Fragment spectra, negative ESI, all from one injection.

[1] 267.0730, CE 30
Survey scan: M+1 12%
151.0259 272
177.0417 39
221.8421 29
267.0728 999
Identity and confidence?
Ion C10H11N4O5-, likely [M-H]- of C10H12N4O5; structure open. RT = 1.7 min.
Candidates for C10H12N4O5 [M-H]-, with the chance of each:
- O=c1[nH]c(=O)c2ncn(C3CC(O)C(CO)O3)c2[nH]1, p=0.15
- xanthosine, O=c1nc(O)c2c(ncn2C2CC(O)C(CO)O2)[nH]1, p=0.05
- O=c1[nH]c2ncn(C3CC(O)C(CO)O3)c(=O)c2[nH]1, p=0.05
- none of these, p=0.75
Peak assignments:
- 151.0259 C5H3N4O2-
- 177.0417 C7H5N4O2- (C3H6O3 lost)
- 267.0728 precursor

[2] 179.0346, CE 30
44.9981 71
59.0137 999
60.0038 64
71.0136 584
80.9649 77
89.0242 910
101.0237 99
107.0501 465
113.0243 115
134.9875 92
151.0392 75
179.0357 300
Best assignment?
Composition C9H7O4-; not identified further. RT = 1.8 min.
Peak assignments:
- 44.9981 CHO2-
- 59.0137 C2H3O2-
- 71.0136 C3H3O2-
- 107.0501 C7H7O- (C2O3 lost)
- 113.0243 C5H5O3- (C4H2O lost)
- 151.0392 C8H7O3- (CO lost)
- 179.0357 precursor

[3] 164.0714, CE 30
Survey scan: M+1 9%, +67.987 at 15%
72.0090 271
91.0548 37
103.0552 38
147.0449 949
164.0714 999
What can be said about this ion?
[M-H]- of C9H11NO2: Phenylalanine, NC(Cc1ccccc1)C(=O)O. Likely class: Carboxylic acids and derivatives. RT = 1.9 min.
Candidates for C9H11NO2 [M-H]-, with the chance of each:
- Phenylalanine, NC(Cc1ccccc1)C(=O)O, p=0.97
- none of these, p=0.03
Peak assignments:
- 72.0090 C2H2NO2- (C7H8 lost)
- 103.0552 C8H7- (CH3NO2 lost)
- 147.0449 C9H7O2- (NH3 lost)
- 164.0714 precursor

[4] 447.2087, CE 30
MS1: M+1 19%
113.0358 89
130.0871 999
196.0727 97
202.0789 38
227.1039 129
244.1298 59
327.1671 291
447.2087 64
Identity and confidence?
Ion C18H31N4O9-, likely [M-H]- of C18H32N4O9; structure open. RT = 2.1 min.
Candidates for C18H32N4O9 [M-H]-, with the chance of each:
- CC(=O)NC1C(NC(=O)CC(N)C(=O)NC(CC(C)C)C(=O)O)OC(CO)C(O)C1O (in silico), p=0.09
- CCC(C)C(NC(=O)C(N)CC(=O)NC1OC(CO)C(O)C(O)C1NC(C)=O)C(=O)O (in silico), p=0.04
- none of these, p=0.87
Peak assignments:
- 113.0358 C4H5N2O2-
- 130.0871 C6H12NO2-
- 196.0727 C8H10N3O3-
- 227.1039 C10H15N2O4-
- 244.1298 C10H18N3O4-
- 327.1671 C14H23N4O5-
- 447.2087 precursor

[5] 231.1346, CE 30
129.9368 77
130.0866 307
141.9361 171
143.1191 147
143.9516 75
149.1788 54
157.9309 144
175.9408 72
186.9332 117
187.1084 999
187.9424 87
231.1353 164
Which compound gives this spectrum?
Ion C10H19N2O4-, likely [M-H]- of C10H20N2O4; structure open. RT = 2.1 min.
Candidates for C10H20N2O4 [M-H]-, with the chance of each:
- Threonylleucine, CC(C)CC(NC(=O)C(N)C(C)O)C(=O)O, p=0.24
- Thr-Ile, CCC(C)C(NC(=O)C(N)C(C)O)C(=O)O, p=0.13
- none of these, p=0.63
Peak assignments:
- 130.0866 C6H12NO2-
- 143.1191 C7H15N2O- (C3H4O3 lost)
- 187.1084 C8H15N2O3- (C2H4O lost)
- 231.1353 precursor

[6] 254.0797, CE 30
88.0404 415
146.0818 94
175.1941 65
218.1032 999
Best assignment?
[M+Cl]- of C9H17NO5: pantothenic acid, CC(C)(CO)C(O)C(=O)NCCC(=O)O. Likely class: Organooxygen compounds. RT = 2.2 min.
Candidates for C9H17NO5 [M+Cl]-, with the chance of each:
- pantothenic acid, CC(C)(CO)C(O)C(=O)NCCC(=O)O, p=0.95
- none of these, p=0.05
Peak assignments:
- 88.0404 C3H6NO2-
- 146.0818 C6H12NO3- (piece *NC(=O)C(O)C(C)(C)CO)
- 218.1032 C9H16NO5- (HCl lost)

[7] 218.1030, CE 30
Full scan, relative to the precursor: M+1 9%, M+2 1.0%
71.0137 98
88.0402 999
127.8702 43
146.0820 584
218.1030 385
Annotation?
Composition C9H16NO5-; not identified further. RT = 2.3 min.
Peak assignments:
- 71.0137 C3H3O2-
- 88.0402 C3H6NO2-
- 146.0820 C6H12NO3- (C3H4O2 lost)
- 218.1030 precursor

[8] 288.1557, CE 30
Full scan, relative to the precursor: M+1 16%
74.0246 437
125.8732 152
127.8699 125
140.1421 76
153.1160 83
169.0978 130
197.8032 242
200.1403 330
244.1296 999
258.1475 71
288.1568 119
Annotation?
Ion C12H22N3O5-, likely [M-H]- of C12H23N3O5; structure open. RT = 2.3 min.
Candidates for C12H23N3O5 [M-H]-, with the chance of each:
- Gly-Ile-Thr, CCC(C)C(NC(=O)CN)C(=O)NC(C(=O)O)C(C)O, p=0.09
- Leu-Gly-Thr, CC(C)CC(N)C(=O)NCC(=O)NC(C(=O)O)C(C)O, p=0.05
- Gly-Leu-Thr, CC(C)CC(NC(=O)CN)C(=O)NC(C(=O)O)C(C)O, p=0.03
- none of these, p=0.83
Peak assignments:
- 74.0246 C2H4NO2-
- 169.0978 C8H13N2O2-
- 200.1403 C9H18N3O2- (C3H4O3 lost)
- 244.1296 C10H18N3O4- (C2H4O lost)
- 288.1568 precursor

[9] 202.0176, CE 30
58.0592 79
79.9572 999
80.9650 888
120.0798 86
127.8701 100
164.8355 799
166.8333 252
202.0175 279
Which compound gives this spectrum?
Ion C7H8NO4S-, likely [M-H]- of C7H9NO4S; structure open. RT = 2.5 min.
Peak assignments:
- 80.9650 HO3S-
- 202.0175 precursor

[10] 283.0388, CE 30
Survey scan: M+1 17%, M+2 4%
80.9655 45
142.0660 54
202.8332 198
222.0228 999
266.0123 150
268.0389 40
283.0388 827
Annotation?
Ion C11H11N2O5S-, likely [M-H]- of C11H12N2O5S; structure open. RT = 2.8 min.
Candidates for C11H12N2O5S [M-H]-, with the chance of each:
- NC(Cc1c[nH]c2ccc(S(=O)(=O)O)cc12)C(=O)O (in silico), p=0.12
- 2-amino-3-(2-sulfo-1H-indol-3-yl)propanoic acid, NC(Cc1c(S(=O)(=O)O)[nH]c2ccccc12)C(=O)O, p=0.07
- 2-amino-3-(1-sulfoindol-3-yl)propanoic acid, NC(Cc1cn(S(=O)(=O)O)c2ccccc12)C(=O)O, p=0.06
- none of these, p=0.75
Peak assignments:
- 80.9655 HO3S-
- 142.0660 C10H8N-
- 222.0228 C10H8NO3S- (CH3NO2 lost)
- 266.0123 C11H8NO5S- (NH3 lost)
- 283.0388 precursor

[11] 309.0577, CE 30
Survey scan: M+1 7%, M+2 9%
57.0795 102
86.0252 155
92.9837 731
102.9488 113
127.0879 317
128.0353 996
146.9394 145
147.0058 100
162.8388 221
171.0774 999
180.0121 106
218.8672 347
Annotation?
Ion C10H17N2O5S2-, likely [M-H]- of C10H18N2O5S2; structure open. RT = 2.8 min.
Candidates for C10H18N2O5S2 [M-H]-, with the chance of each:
- CSCSCC(NC(=O)CCC(N)C(=O)O)C(=O)O (in silico), p=0.16
- CCSSCC(NC(=O)CCC(N)C(=O)O)C(=O)O (in silico), p=0.04
- none of these, p=0.80
Peak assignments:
- 86.0252 C3H4NO2-
- 127.0879 C6H11N2O-
- 128.0353 C5H6NO3-
- 147.0058 C4H7N2S2-
- 171.0774 C7H11N2O3-
- 180.0121 C8H6NO2S-

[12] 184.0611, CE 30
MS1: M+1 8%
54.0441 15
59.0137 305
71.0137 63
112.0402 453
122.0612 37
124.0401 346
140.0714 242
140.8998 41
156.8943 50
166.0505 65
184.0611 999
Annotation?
Composition C8H10NO4-; not identified further. RT = 2.9 min.
Peak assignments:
- 59.0137 C2H3O2-
- 71.0137 C3H3O2-
- 112.0402 C5H6NO2- (C3H4O2 lost)
- 122.0612 C7H8NO- (CH2O3 lost)
- 124.0401 C6H6NO2- (C2H4O2 lost)
- 140.0714 C7H10NO2- (CO2 lost)
- 166.0505 C8H8NO3- (H2O lost)
- 184.0611 precursor

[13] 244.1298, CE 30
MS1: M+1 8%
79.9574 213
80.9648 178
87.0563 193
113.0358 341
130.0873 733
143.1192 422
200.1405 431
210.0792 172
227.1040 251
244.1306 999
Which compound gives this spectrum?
Ion C10H18N3O4-, likely [M-H]- of C10H19N3O4; structure open. RT = 2.9 min.
Candidates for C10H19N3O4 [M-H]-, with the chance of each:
- Gly-Gly-Leu, CC(C)CC(NC(=O)CNC(=O)CN)C(=O)O, p=0.10
- Gly-Gly-Ile, CCC(C)C(NC(=O)CNC(=O)CN)C(=O)O, p=0.04
- none of these, p=0.86
Peak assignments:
- 87.0563 C3H7N2O-
- 113.0358 C4H5N2O2-
- 130.0873 C6H12NO2-
- 143.1192 C7H15N2O-
- 200.1405 C9H18N3O2- (CO2 lost)
- 227.1040 C10H15N2O4- (NH3 lost)
- 244.1306 precursor

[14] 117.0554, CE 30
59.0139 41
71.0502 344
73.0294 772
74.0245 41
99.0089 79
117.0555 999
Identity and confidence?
Composition C5H9O3-; not identified further. RT = 3.0 min.
Peak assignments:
- 59.0139 C2H3O2- (C3H6O lost)
- 71.0502 C4H7O- (CH2O2 lost)
- 73.0294 C3H5O2- (C2H4O lost)
- 117.0555 precursor

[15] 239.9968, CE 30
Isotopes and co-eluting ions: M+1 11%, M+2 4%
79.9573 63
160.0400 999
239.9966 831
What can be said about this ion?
Ion C9H6NO5S-, likely [M-H]- of C9H7NO5S; structure open. RT = 3.0 min.
Candidates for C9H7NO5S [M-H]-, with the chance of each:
- (8-hydroxyquinolin-5-yl) hydrogen sulfate, O=S(=O)(O)Oc1ccc(O)c2ncccc12, p=0.15
- 2,8-Quinolinediol 2-sulfate, O=S(=O)(O)Oc1ccc2cccc(O)c2n1, p=0.05
- none of these, p=0.80
Peak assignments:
- 160.0400 C9H6NO2- (SO3 lost)
- 239.9966 precursor

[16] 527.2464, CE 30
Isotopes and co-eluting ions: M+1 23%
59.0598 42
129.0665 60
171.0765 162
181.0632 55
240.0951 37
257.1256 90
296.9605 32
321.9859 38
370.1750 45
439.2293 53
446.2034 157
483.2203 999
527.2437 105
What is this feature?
Ion C22H35N6O9-, likely [M-H]- of C22H36N6O9; structure open. RT = 3.0 min.
Peak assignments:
- 129.0665 C5H9N2O2-
- 171.0765 C7H11N2O3-
- 257.1256 C10H17N4O4-
- 439.2293 C19H31N6O6- (C3H4O3 lost)
- 446.2034 C21H28N5O6- (CH7NO3 lost)
- 483.2203 C20H31N6O8- (C2H4O lost)
- 527.2437 precursor

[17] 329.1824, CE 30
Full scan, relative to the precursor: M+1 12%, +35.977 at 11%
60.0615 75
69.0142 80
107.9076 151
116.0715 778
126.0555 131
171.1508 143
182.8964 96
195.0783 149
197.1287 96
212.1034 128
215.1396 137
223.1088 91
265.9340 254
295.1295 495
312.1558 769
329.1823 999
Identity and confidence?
Ion C14H25N4O5-, likely [M-H]- of C14H26N4O5; structure open. RT = 3.0 min.
Candidates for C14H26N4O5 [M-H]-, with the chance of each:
- Asn-Val-Val, CC(C)C(NC(=O)C(NC(=O)C(N)CC(N)=O)C(C)C)C(=O)O, p=0.48
- none of these, p=0.52
Peak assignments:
- 116.0715 C5H10NO2-
- 126.0555 C6H8NO2-
- 171.1508 C9H19N2O-
- 197.1287 C10H17N2O2-
- 212.1034 C9H14N3O3-
- 215.1396 C10H19N2O3-
- 223.1088 C11H15N2O3-
- 312.1558 C14H22N3O5- (NH3 lost)
- 329.1823 precursor

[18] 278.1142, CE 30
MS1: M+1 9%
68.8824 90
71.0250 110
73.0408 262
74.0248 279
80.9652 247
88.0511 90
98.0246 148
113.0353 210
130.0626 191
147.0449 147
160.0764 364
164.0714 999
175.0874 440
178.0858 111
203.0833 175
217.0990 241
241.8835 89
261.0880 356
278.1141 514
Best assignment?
Composition C13H16N3O4-; not identified further. RT = 3.0 min.
Peak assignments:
- 71.0250 C2H3N2O-
- 73.0408 C2H5N2O-
- 74.0248 C2H4NO2-
- 98.0246 C4H4NO2-
- 113.0353 C4H5N2O2-
- 130.0626 C4H8N3O2-
- 147.0449 C9H7O2-
- 160.0764 C10H10NO-
- 164.0714 C9H10NO2-
- 175.0874 C10H11N2O-
- 261.0880 C13H13N2O4- (NH3 lost)
- 278.1141 precursor

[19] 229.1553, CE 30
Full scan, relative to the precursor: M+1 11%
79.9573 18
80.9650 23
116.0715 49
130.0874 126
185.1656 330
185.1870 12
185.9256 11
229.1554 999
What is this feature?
Ion C11H21N2O3-, likely [M-H]- of C11H22N2O3; structure open. RT = 3.1 min.
Candidates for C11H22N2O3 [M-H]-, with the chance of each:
- Valylleucine, CC(C)CC(NC(=O)C(N)C(C)C)C(=O)O, p=0.24
- ValylIsoleucine, CCC(C)C(NC(=O)C(N)C(C)C)C(=O)O, p=0.15
- Leucylvaline, CC(C)CC(N)C(=O)NC(C(=O)O)C(C)C, p=0.03
- none of these, p=0.58
Peak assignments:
- 116.0715 C5H10NO2-
- 130.0874 C6H12NO2- (C5H9NO lost)
- 185.1656 C10H21N2O- (CO2 lost)
- 229.1554 precursor

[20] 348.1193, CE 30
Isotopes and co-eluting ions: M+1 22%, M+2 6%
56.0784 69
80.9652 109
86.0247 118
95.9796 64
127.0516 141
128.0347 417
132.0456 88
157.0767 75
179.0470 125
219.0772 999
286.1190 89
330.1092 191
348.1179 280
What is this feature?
Composition C16H18N3O6-; not identified further. Likely class: Carboxylic acids and derivatives. RT = 3.1 min.
Peak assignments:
- 86.0247 C3H4NO2-
- 127.0516 C5H7N2O2-
- 128.0347 C5H6NO3-
- 132.0456 C8H6NO-
- 157.0767 C10H9N2-
- 219.0772 C11H11N2O3-
- 286.1190 C15H16N3O3- (CH2O3 lost)
- 330.1092 C16H16N3O5- (H2O lost)
- 348.1179 precursor

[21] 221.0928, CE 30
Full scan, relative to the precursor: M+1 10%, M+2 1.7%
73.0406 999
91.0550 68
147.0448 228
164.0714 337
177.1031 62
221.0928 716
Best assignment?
Composition C11H13N2O3-; not identified further. Likely class: Carboxylic acids and derivatives. RT = 3.1 min.
Peak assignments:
- 73.0406 C2H5N2O-
- 91.0550 C7H7-
- 147.0448 C9H7O2- (C2H6N2O lost)
- 164.0714 C9H10NO2- (C2H3NO lost)
- 177.1031 C10H13N2O- (CO2 lost)
- 221.0928 precursor

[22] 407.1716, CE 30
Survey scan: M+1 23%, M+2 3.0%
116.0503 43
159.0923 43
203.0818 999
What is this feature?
Composition C22H23N4O4-; not identified further. Likely class: Carboxylic acids and derivatives. RT = 3.1 min.
Peak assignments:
- 116.0503 C8H6N-
- 159.0923 C10H11N2-
- 203.0818 C11H11N2O2-

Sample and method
Organism: Mus musculus
Instrument: Thermo Orbitrap Exploris 120
Extract: 80% methanol-water
Strain: C57BL/6J
Material: ileal contents
Dose: 12 mg/kg
Treatment: sodium fluoride (gavage)
Time: 8 weeks
Title: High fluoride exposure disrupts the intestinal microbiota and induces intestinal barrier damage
